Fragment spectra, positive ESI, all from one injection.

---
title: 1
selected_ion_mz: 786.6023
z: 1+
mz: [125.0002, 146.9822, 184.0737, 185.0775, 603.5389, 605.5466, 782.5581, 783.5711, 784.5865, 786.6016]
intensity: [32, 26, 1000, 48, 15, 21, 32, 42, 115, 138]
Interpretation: Ion formula C44H85NO8P+; adduct and structure open. Likely class: Glycerophospholipids. Confidence 1.00. tR 14.7 min.
Assigned peaks: 184.0737 = C5H15NO4P+ | 786.6016 = C44H85NO8P+ (precursor)

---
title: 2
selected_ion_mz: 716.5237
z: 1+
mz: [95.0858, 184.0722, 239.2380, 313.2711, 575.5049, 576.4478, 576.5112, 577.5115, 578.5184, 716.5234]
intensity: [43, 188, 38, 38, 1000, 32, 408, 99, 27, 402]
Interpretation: Ion formula C39H75NO8P+; adduct and structure open. Likely class: Glycerophospholipids. Confidence 1.00. tR 14.6 min.
Assigned peaks: 95.0858 = C7H11+ | 184.0722 = C5H15NO4P+ | 575.5049 = C37H67O4+ | 716.5234 = C39H75NO8P+ (precursor)

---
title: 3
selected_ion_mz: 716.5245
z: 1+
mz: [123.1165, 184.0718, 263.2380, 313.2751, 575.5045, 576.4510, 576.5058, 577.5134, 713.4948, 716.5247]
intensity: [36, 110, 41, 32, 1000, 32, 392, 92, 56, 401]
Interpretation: Ion formula C39H75NO8P+; adduct and structure open. Likely class: Glycerophospholipids. Confidence 1.00. tR 14.6 min.
Assigned peaks: 263.2380 = C18H31O+ | 575.5045 = C37H67O4+ | 716.5247 = C39H75NO8P+ (precursor)

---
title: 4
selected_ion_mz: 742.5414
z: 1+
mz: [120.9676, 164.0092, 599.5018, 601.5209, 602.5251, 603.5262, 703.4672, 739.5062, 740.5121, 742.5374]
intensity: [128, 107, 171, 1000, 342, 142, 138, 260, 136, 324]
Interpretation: Ion formula C41H77NO8P+; adduct and structure open. Likely class: Glycerophospholipids. Confidence 0.99. tR 14.6 min.
Assigned peaks: 120.9676 = C2H2O4P+ | 599.5018 = C39H67O4+ | 601.5209 = C39H69O4+ | 742.5374 = C41H77NO8P+ (precursor)

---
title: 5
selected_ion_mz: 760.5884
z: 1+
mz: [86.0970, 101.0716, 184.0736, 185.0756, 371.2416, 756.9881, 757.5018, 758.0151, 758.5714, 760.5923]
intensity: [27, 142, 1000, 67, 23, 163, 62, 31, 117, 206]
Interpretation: [M+H]+ of PC 34:1, C42H82NO8P (rule-based lipid annotation). tR 14.5 min.
Assigned peaks: 184.0736 = C5H15NO4P+ | 760.5923 = C42H83NO8P+ (precursor)

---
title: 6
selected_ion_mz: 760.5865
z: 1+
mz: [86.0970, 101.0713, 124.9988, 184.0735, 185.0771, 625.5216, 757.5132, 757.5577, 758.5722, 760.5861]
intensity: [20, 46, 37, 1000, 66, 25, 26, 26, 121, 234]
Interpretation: Fragments are those of a phosphatidylcholine. Mass fits PC 34:1, C42H82NO8P, as [M+H]+. Only the total of carbons and double bonds is known. tR 14.6 min.
Assigned peaks: 184.0735 = C5H15NO4P+ | 760.5861 = C42H83NO8P+ (precursor)

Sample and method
Source: Mus musculus
MS platform: maXis
Study design: Metabolomics of a mouse model of autism induced by maternal immune stimulation (poly I:C) in pregnant mice, with offspring or dams carrying or not Streptococcus colonization. Many tissues and biofluids (feces, brain, liver, placenta, intestine, serum, urine) were sampled.
Material: fetal intestine
Treatment: poly I:C, Streptococcus
Dataset: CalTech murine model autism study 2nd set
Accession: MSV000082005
